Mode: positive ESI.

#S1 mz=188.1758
58.0657 = 4.0% C3H8N+ loss of C6H14N2O, 70.0655 = 5.2% C4H8N+ loss of C5H14N2O, 72.0448 = 2.8% C3H6NO+ loss of C6H16N2, 72.0811 = 100.0% C4H10N+ from *CCCCN, 84.0810 = 35.6% C5H10N+ loss of C4H12N2O, 84.9599 = 8.3%, 100.0758 = 89.3% C5H10NO+ from *CCCNC(C)=O, 101.0789 = 2.3%, 112.0757 = 2.2%, 112.1121 = 3.7% C7H14N+ loss of C2H8N2O, 114.0915 = 10.7% C6H12NO+ loss of C3H10N2, 116.0707 = 2.3%, 117.1024 = 12.4% C5H13N2O+ from *NCCCNC(C)=O, 119.0191 = 2.5%, 126.0915 = 18.4%, 128.0707 = 3.5%, 129.0033 = 3.4%, 129.1023 = 25.2% C6H13N2O+ from *CNCCCNC(C)=O, 130.0502 = 2.7%, 130.0863 = 15.7%, 142.0865 = 3.2%, 147.0140 = 6.4%, 147.1128 = 4.0%, 171.1494 = 42.5% C9H19N2O+ loss of NH3, 172.0963 = 2.1%, 188.1758 = 36.7% precursor
-> Putatively N1-Acetylspermidine (C9H21N3O, [M+H]+): CC(=O)NCCCNCCCCN. RT 0.3 min.

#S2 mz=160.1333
55.0548 = 10.7% C4H7+ loss of C4H11NO2, 59.0497 = 1.6%, 60.0813 = 30.3% C3H10N+ loss of C5H8O2, 70.0655 = 6.1% C4H8N+ loss of C4H10O2, 71.0689 = 1.1%, 72.0812 = 2.1% C4H10N+ loss of C4H8O2, 72.9374 = 1.7%, 83.0494 = 6.1% C5H7O+ loss of C3H11NO, 86.9928 = 1.0%, 90.9476 = 1.0%, 100.0244 = 2.9%, 101.0598 = 48.0% C5H9O2+ loss of C3H9N, 102.0630 = 1.0%, 105.0033 = 1.6%, 110.0088 = 2.0%, 113.0710 = 4.0%, 113.9638 = 2.5%, 114.0914 = 1.7%, 118.0349 = 1.9%, 118.9915 = 1.1%, 119.0190 = 2.8%, 119.9878 = 2.6%, 128.0193 = 12.0%, 129.0201 = 1.1%, 133.0346 = 3.6%, 137.9983 = 1.7%, 146.0299 = 3.2%, 160.1334 = 100.0% precursor
-> The ion is C8H18NO2+. Confidence 1.00. RT 0.3 min.

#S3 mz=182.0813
87.0442 = 2.9%, 91.0543 = 8.6% C7H7+ benzyl/tropylium, 95.0492 = 3.0%, 96.0445 = 3.4%, 109.0761 = 2.5%, 113.9640 = 2.4%, 119.0493 = 24.1% C8H7O+ loss of CH5NO2, 122.0840 = 3.6%, 123.0442 = 39.7% C7H7O2+ loss of C2H5NO, 128.0194 = 2.2%, 136.0759 = 100.0% C8H10NO+ tyrosine immonium, 137.0797 = 4.7%, 137.1075 = 41.9%, 138.1111 = 6.3%, 147.0442 = 17.6% C9H7O2+ loss of H2O + NH3, 154.0351 = 2.2%, 154.0499 = 4.2% C7H8NO3+ loss of C2H4, 159.0134 = 6.9%, 165.0549 = 37.3% C9H9O3+ loss of NH3, 182.0811 = 7.2% precursor
-> [M+H]+ of C9H11NO3: Tyrosine, NC(Cc1ccc(O)cc1)C(=O)O. Likely class: Carboxylic acids and derivatives. Confidence 0.95. RT 0.3 min.
Chance of each structure for C9H11NO3 [M+H]+: 0.95 Tyrosine, NC(Cc1ccc(O)cc1)C(=O)O; 0.05 other

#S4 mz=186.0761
60.0449 = 12.7% C2H6NO+ loss of C6H6O3, 70.0654 = 11.3% C4H8N+ loss of C4H4O4, 72.0813 = 4.5% C4H10N+ loss of C4H2O4, 80.0498 = 5.2% C5H6N+ loss of C3H6O4, 81.0338 = 5.5% C5H5O+ loss of C3H7NO3, 82.0656 = 3.7%, 84.0446 = 13.1% C4H6NO+ loss of C4H6O3, 84.0811 = 5.2% C5H10N+ loss of C3H2O4, 84.9599 = 11.1%, 96.0445 = 26.4% C5H6NO+ loss of C3H6O3, 97.0286 = 12.0% C5H5O2+ loss of C3H7NO2, 98.0602 = 30.7% C5H8NO+ loss of C3H4O3, 99.0444 = 4.1% C5H7O2+ loss of C3H5NO2, 105.0035 = 4.3%, 108.0445 = 6.4% C6H6NO+ loss of C2H6O3, 109.0285 = 8.4% C6H5O2+ loss of C2H7NO2, 114.0916 = 4.0% C6H12NO+ loss of C2O3, 116.0706 = 9.8% C5H10NO2+ loss of C3H2O2, 126.0551 = 47.7% C6H8NO2+ loss of C2H4O2, 127.0389 = 6.6% C6H7O3+ loss of C2H5NO, 128.0708 = 16.2% C6H10NO2+ loss of C2H2O2, 138.0551 = 100.0% C7H8NO2+ loss of CH4O2, 140.1072 = 9.2%, 144.0658 = 80.7% C6H10NO3+ loss of C2H2O, 158.0130 = 7.1%, 167.0816 = 5.3%, 168.0655 = 14.0% C8H10NO3+ loss of H2O, 186.0766 = 26.8% precursor
-> The ion is C8H12NO4+. Confidence 1.00. RT 0.3 min.
Chance of each structure: 0.28 N-acetylglucosamine, CC(=O)NC1C(O)OC(CO)C(O)C1O as [M+H-2H2O]+; 0.07 CC(=O)NC1=CC(O)C(CO)OC1O as [M+H-H2O]+; 0.06 CC(=O)NC1C2OCC(O2)C(O)C1O as [M+H-H2O]+; 0.05 N-Acetyl-D-Mannosamine, CC(=O)NC(C=O)C(O)C(O)C(O)CO as [M+H-2H2O]+; 0.03 CC(=O)NC1C(O)OC2COC1C2O as [M+H-H2O]+; 0.51 other

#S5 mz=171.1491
55.0548 = 5.9% C4H7+ loss of C5H12N2O, 56.9653 = 7.1%, 70.0655 = 12.0% C4H8N+ loss of C5H11NO, 72.0447 = 18.4% C3H6NO+ loss of C6H13N, 72.0811 = 18.7% C4H10N+ loss of C5H9NO, 84.0446 = 43.6% C4H6NO+ loss of C5H13N, 84.0810 = 13.8% C5H10N+ loss of C4H9NO, 88.9527 = 7.0%, 89.0711 = 23.5% C3H9N2O+ loss of C6H10, 98.0599 = 9.3% C5H8NO+ loss of C4H11N, 100.0758 = 100.0% C5H10NO+ loss of C4H9N, 101.0791 = 5.7%, 102.0551 = 5.8%, 112.0758 = 19.6% C6H10NO+ loss of C3H9N, 125.0712 = 6.7%, 126.0554 = 18.1%, 126.0918 = 12.5% C7H12NO+ loss of C2H7N, 128.0708 = 6.6%, 130.0169 = 14.0%, 130.0501 = 52.1%, 130.9665 = 7.5%, 131.0190 = 6.4%, 142.0977 = 5.5%, 148.9774 = 14.0%, 154.0353 = 9.4%, 154.0864 = 7.3%, 154.1229 = 14.7% C9H16NO+ loss of NH3, 171.1494 = 82.2% precursor
-> The ion is C9H19N2O+. Confidence 0.98. RT 0.3 min.

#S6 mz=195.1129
55.0548 = 15.8% C4H7+ loss of C6H8N2O2, 56.9654 = 2.4%, 58.0656 = 4.0% C3H8N+ loss of C7H7NO2, 59.0497 = 1.4%, 83.0494 = 8.1% C5H7O+ loss of C5H8N2O, 84.0810 = 2.6%, 87.0443 = 5.9% C4H7O2+ loss of C6H8N2, 96.0445 = 58.9% C5H6NO+ loss of C5H9NO, 101.0598 = 37.3% C5H9O2+ loss of C5H6N2, 109.0761 = 5.7% C6H9N2+ loss of C4H6O2, 113.9639 = 4.4%, 118.0324 = 3.9%, 122.0838 = 6.4%, 123.0918 = 36.5% C7H11N2+ loss of C3H4O2, 131.9742 = 2.4%, 135.0442 = 10.1% C8H7O2+ loss of C2H8N2, 135.0917 = 16.9% C8H11N2+ loss of C2H4O2, 136.0477 = 2.4%, 136.1005 = 4.9%, 137.1071 = 4.0% C8H13N2+ loss of C2H2O2, 138.0661 = 4.1%, 149.1073 = 2.5%, 151.1232 = 69.9% C9H15N2+ loss of CO2, 152.1266 = 3.1%, 154.0351 = 2.7%, 172.0454 = 1.4%, 195.1128 = 100.0% precursor
-> The ion is C10H15N2O2+. Confidence 0.99. RT 0.4 min.

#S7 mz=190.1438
55.0548 = 11.0% C4H7+ loss of C5H13NO3, 56.0501 = 2.1% C3H6N+ loss of C6H14O3, 59.0496 = 1.3% C3H7O+ loss of C6H13NO2, 70.0655 = 1.3% C4H8N+ loss of C5H12O3, 72.0811 = 20.9% C4H10N+ loss of C5H10O3, 73.0651 = 5.4% C4H9O+ loss of C5H11NO2, 73.0844 = 0.9%, 82.0654 = 7.6% C5H8N+ loss of C4H12O3, 83.0494 = 4.2% C5H7O+ loss of C4H13NO2, 84.0446 = 1.3% C4H6NO+ loss of C5H14O2, 84.0810 = 6.3% C5H10N+ loss of C4H10O3, 86.0964 = 1.5% C5H12N+ loss of C4H8O3, 90.0914 = 9.9% C4H12NO+ loss of C5H8O2, 100.0758 = 10.5% C5H10NO+ loss of C4H10O2, 101.0598 = 29.0% C5H9O2+ loss of C4H11NO, 112.0758 = 4.3% C6H10NO+ loss of C3H10O2, 118.0864 = 3.7% C5H12NO2+ loss of C4H8O, 126.0915 = 3.8% C7H12NO+ loss of C2H8O2, 126.1280 = 2.2% C8H16N+ loss of CH2O2 + H2O, 128.0709 = 2.1% C6H10NO2+ loss of C3H10O, 129.1021 = 1.9%, 130.0502 = 3.8%, 130.0864 = 2.6% C6H12NO2+ loss of C3H8O, 144.1021 = 1.4% C7H14NO2+ loss of C2H6O, 154.1228 = 23.5% C9H16NO+ loss of 2 H2O, 155.1263 = 1.0%, 172.1334 = 23.9% C9H18NO2+ loss of H2O, 190.1439 = 100.0% precursor
-> C9H20NO3+; most likely C9H19NO3 as [M+H]+. No structure assigned. Confidence 0.99. RT 0.4 min.
Chance of each structure for C9H19NO3 [M+H]+: 0.08 CC(O)C(C)NCCCCC(=O)O (in silico); 0.07 5-(4-hydroxybutylamino)pentanoic acid, O=C(O)CCCCNCCCCO; 0.85 other

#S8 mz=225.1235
55.0547 = 3.0% C4H7+ loss of C7H10N2O3, 57.0340 = 0.6%, 70.0655 = 0.7% C4H8N+ loss of C7H9NO3, 83.0493 = 0.8% C5H7O+ loss of C6H10N2O2, 84.0811 = 1.5% C5H10N+ loss of C6H7NO3, 85.0283 = 0.7%, 87.0442 = 1.4% C4H7O2+ loss of C7H10N2O, 101.0600 = 5.6% C5H9O2+ loss of C6H8N2O, 108.0444 = 4.7% C6H6NO+ loss of C5H11NO2, 109.0762 = 3.6% C6H9N2+ loss of C5H8O3, 120.0806 = 0.6%, 123.0917 = 14.0% C7H11N2+ loss of C4H6O3, 126.0550 = 8.4% C6H8NO2+ loss of C5H9NO, 135.0920 = 4.1% C8H11N2+ loss of C3H6O3, 136.0996 = 1.6%, 137.1071 = 1.5% C8H13N2+ loss of C3H4O3, 138.0911 = 0.7%, 153.1024 = 2.9% C8H13N2O+ loss of C3H4O2, 163.0867 = 1.7% C9H11N2O+ loss of C2H6O2, 165.1020 = 0.7% C9H13N2O+ loss of C2H4O2, 179.1180 = 16.8% C10H15N2O+ loss of CH2O2, 181.0975 = 2.7% C9H13N2O2+ loss of C2H4O, 181.1336 = 7.1% C10H17N2O+ loss of CO2, 184.0277 = 0.6%, 207.1128 = 0.7%, 208.0975 = 1.3% C11H14NO3+ loss of NH3, 225.1236 = 100.0% precursor
-> C11H17N2O3+; most likely C11H16N2O3 as [M+H]+. No structure assigned. Confidence 0.75. RT 0.4 min.

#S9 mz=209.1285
55.0548 = 28.1% C4H7+ loss of C7H10N2O2, 59.0495 = 2.2%, 72.0810 = 1.8%, 83.0493 = 11.9% C5H7O+ loss of C6H10N2O, 84.9599 = 6.0%, 86.0603 = 16.4% C4H8NO+ loss of C7H9NO, 87.0443 = 84.4% C4H7O2+ loss of C7H10N2, 100.0760 = 4.8% C5H10NO+ loss of C6H7NO, 101.0599 = 58.1% C5H9O2+ loss of C6H8N2, 109.0762 = 64.1% C6H9N2+ loss of C5H8O2, 123.0918 = 68.7% C7H11N2+ loss of C4H6O2, 124.0957 = 1.8%, 135.0918 = 2.4%, 137.1075 = 7.7% C8H13N2+ loss of C3H4O2, 149.1073 = 9.5% C9H13N2+ loss of C2H4O2, 150.0549 = 2.7%, 150.0918 = 2.0%, 151.0869 = 2.4%, 193.1092 = 9.1% C11H15NO2+•, 209.1286 = 100.0% precursor
-> The ion is C11H17N2O2+. Confidence 0.97. RT 0.4 min.

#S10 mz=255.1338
70.0656 = 13.8% C4H8N+ loss of C8H11NO4, 70.9126 = 2.9%, 84.0808 = 6.1% C5H10N+ loss of C7H9NO4, 84.9599 = 5.2%, 94.0343 = 3.0%, 110.0717 = 4.0%, 123.0918 = 68.0% C7H11N2+ loss of C5H8O4, 139.0504 = 14.3% C6H7N2O2+ loss of C6H12O2, 140.0820 = 4.4%, 156.0767 = 3.6%, 176.9379 = 3.6%, 195.0769 = 3.7% C9H11N2O3+ loss of C3H8O, 195.1136 = 8.0% C10H15N2O2+ loss of C2H4O2, 208.0612 = 5.2%, 210.0876 = 3.5%, 210.1246 = 13.1%, 232.9278 = 15.9%, 236.1294 = 5.8%, 250.9396 = 3.7%, 255.1330 = 100.0% precursor
-> The ion is C12H19N2O4+. Confidence 0.94. RT 0.4 min.

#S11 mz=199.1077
70.0655 = 5.1% C4H8N+ loss of C5H7NO3, 72.0812 = 100.0% C4H10N+ loss of C5H5NO3, 74.0968 = 73.6% C4H12N+ loss of C5H3NO3, 81.0701 = 26.2% C6H9+ loss of C3H6N2O3, 84.0809 = 7.5% C5H10N+ loss of C4H5NO3, 86.0967 = 7.0% C5H12N+ loss of C4H3NO3, 100.0759 = 21.0% C5H10NO+ loss of C4H5NO2, 106.8684 = 4.2%, 110.0705 = 5.5%, 125.0596 = 5.1% C7H9O2+ loss of C2H6N2O, 128.9515 = 6.5%, 134.9720 = 6.9%, 146.9614 = 5.9%, 152.0717 = 5.4% C8H10NO2+ loss of CH5NO, 153.0542 = 10.6% C8H9O3+ loss of CH6N2, 153.1020 = 21.7% C8H13N2O+ loss of CH2O2, 171.0658 = 33.5%, 181.0980 = 6.1% C9H13N2O2+ loss of H2O, 199.1079 = 50.2% precursor
-> The ion is C9H15N2O3+. Confidence 0.99. RT 0.4 min.
Chance of each structure: 0.10 1-[(2S)-2-amino-3-methylbutanoyl]pyrrolidine-2,5-dione, CC(C)C(N)C(=O)N1C(=O)CCC1=O as [M+H]+; 0.03 2-[(2-acetamidoacetyl)amino]-3-methylbutanoic acid, CC(=O)NCC(=O)NC(C(=O)O)C(C)C as [M+H-H2O]+; 0.03 CC(=O)C1NC(=O)C(C(C)C)NC1=O as [M+H]+ (in silico); 0.84 other

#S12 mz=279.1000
56.0501 = 38.4% C3H6N+, 70.0656 = 59.5%, 72.0810 = 6.4%, 84.0447 = 45.6% C4H6NO+ loss of C6H13NO4S, 84.0809 = 5.5%, 86.0966 = 6.2%, 102.0550 = 9.3% C4H8NO2+ loss of C6H11NO3S, 104.0529 = 97.4% C4H10NS+ loss of C6H9NO5, 130.0501 = 25.7% C5H8NO3+ loss of C5H11NO2S, 133.0320 = 69.4% C5H9O2S+ loss of C5H10N2O3, 150.0584 = 100.0% C5H12NO2S+ loss of C5H7NO3, 157.8001 = 5.7%, 216.0703 = 5.4%, 234.0887 = 6.6%, 234.1231 = 5.9%, 261.0865 = 25.9%, 279.0959 = 34.1%
-> Formula C10H18N2O5S, ion [M+H]+. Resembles gamma-Glutamylmethionine (CSCCC(NC(=O)CCC(N)C(=O)O)C(=O)O) but not peak for peak; possibly an isomer. RT 0.5 min.

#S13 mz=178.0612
58.0656 = 2.2%, 91.0545 = 2.1%, 119.0492 = 5.9%, 146.0601 = 3.2%, 155.9751 = 2.1%, 160.0508 = 100.0% C8H6N3O+ loss of H2O, 160.0758 = 4.5%, 161.0542 = 3.4%, 178.0614 = 22.0% precursor
-> C8H8N3O2+; most likely C8H7N3O2 as [M+H]+. No structure assigned. Confidence 0.76. RT 0.5 min.

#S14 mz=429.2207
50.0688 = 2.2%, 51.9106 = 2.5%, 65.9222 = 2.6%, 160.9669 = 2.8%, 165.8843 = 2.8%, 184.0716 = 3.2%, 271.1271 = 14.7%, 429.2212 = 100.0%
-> Unassigned. RT 0.5 min.

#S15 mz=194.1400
58.0657 = 8.4% C3H8N+ loss of C6H8N4, 89.0597 = 4.4%, 111.9683 = 2.2%, 125.0153 = 2.7%, 135.0442 = 29.5%, 135.0918 = 100.0% C8H11N2+ loss of CH5N3, 136.0956 = 4.8%, 138.0662 = 3.1%, 151.0311 = 4.8%, 166.0730 = 2.2%, 194.1400 = 20.1% precursor
-> C9H16N5+; most likely C9H15N5 as [M+H]+. No structure assigned. Confidence 0.92. RT 0.6 min.

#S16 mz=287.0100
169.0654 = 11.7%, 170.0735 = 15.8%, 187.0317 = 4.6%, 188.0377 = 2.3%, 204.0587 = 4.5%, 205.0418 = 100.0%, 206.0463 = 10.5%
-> Unknown. RT 0.6 min.

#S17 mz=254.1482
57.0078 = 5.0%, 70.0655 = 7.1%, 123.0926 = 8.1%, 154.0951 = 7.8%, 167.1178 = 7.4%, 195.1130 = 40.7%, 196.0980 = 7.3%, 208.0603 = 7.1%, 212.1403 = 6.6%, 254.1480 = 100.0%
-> Unknown. RT 0.6 min.

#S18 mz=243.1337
79.1004 = 5.2%, 83.0607 = 11.8% C4H7N2+ loss of C7H12O4, 84.0446 = 79.0% C4H6NO+ loss of C7H13NO3, 86.0966 = 100.0% C5H12N+ loss of C6H7NO4, 100.0755 = 6.4% C5H10NO+ loss of C6H9NO3, 126.8319 = 5.5%, 132.1022 = 69.7% C6H14NO2+ loss of C5H5NO2, 197.1285 = 56.7% C10H17N2O2+ loss of CH2O2, 197.7650 = 5.8%, 224.0634 = 6.1%
-> The ion is C11H19N2O4+. Confidence 1.00. RT 0.6 min.

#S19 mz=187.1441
58.0658 = 3.9%, 59.0394 = 4.2%, 72.0447 = 8.7% C3H6NO+ loss of C6H13NO, 83.0858 = 6.2% C6H11+ loss of C3H8N2O2, 86.0966 = 62.9% C5H12N+ loss of C4H7NO2, 88.0216 = 49.4%, 91.0424 = 5.2%, 114.0914 = 6.1% C6H12NO+ from *CCCCNC(C)=O, 128.1071 = 100.0% C7H14NO+ from *CCCCCNC(C)=O, 145.1336 = 91.3% C7H17N2O+ loss of C2H2O, 152.0624 = 7.4%, 187.1443 = 19.5% precursor
-> [M+H]+ of C9H18N2O2: N-(5-acetamidopentyl)acetamide, CC(=O)NCCCCCNC(C)=O. Likely class: Carboxylic acids and derivatives. Confidence 0.97. RT 0.7 min.
Chance of each structure for C9H18N2O2 [M+H]+: 0.97 N-(5-acetamidopentyl)acetamide, CC(=O)NCCCCCNC(C)=O; 0.03 other

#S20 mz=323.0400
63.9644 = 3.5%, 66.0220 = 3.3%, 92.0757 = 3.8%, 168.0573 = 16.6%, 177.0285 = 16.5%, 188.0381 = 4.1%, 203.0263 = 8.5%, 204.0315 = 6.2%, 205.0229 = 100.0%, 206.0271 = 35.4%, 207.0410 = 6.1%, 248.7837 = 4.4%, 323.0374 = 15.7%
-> Unknown. RT 0.7 min.

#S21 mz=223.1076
51.0522 = 4.2%, 55.0548 = 5.3% C4H7+ loss of C7H8N2O3, 58.0657 = 12.3% C3H8N+ loss of C8H7NO3, 87.0443 = 11.2% C4H7O2+ loss of C7H8N2O, 93.0702 = 4.9% C7H9+ loss of C4H6N2O3, 101.0599 = 20.1% C5H9O2+ loss of C6H6N2O, 119.0494 = 6.7% C8H7O+ loss of C3H8N2O2, 120.0810 = 100.0% C8H10N+ loss of C3H5NO3, 123.0919 = 29.1%, 137.1076 = 12.5%, 163.0751 = 7.0%, 165.0544 = 6.7% C9H9O3+ loss of C2H6N2, 166.0865 = 49.7% C9H12NO2+ loss of C2H3NO, 214.9336 = 5.5%
-> Level 3: C11H14N2O3 | [M+H]+ | Glycyl-L-phenylalanine or isomer | NCC(=O)NC(Cc1ccccc1)C(=O)O. RT 0.8 min.

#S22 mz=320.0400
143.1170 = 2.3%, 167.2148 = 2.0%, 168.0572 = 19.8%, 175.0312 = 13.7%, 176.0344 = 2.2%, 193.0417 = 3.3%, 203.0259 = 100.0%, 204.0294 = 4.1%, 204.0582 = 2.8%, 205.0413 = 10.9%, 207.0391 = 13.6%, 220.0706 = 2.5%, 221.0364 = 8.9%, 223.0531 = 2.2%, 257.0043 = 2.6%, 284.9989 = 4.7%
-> Unassigned. RT 0.9 min.

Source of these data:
Organism: Rattus norvegicus
Instrument: Q Exactive
Preparation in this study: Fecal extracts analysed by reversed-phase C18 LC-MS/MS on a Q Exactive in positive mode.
Material: feces
Setting: normal light-dark cycle
Treatment: control diet
Dataset: ONR Primary - Rat - fecal
Keywords: ONR, Stool, metabolomics, sleep, GNPS
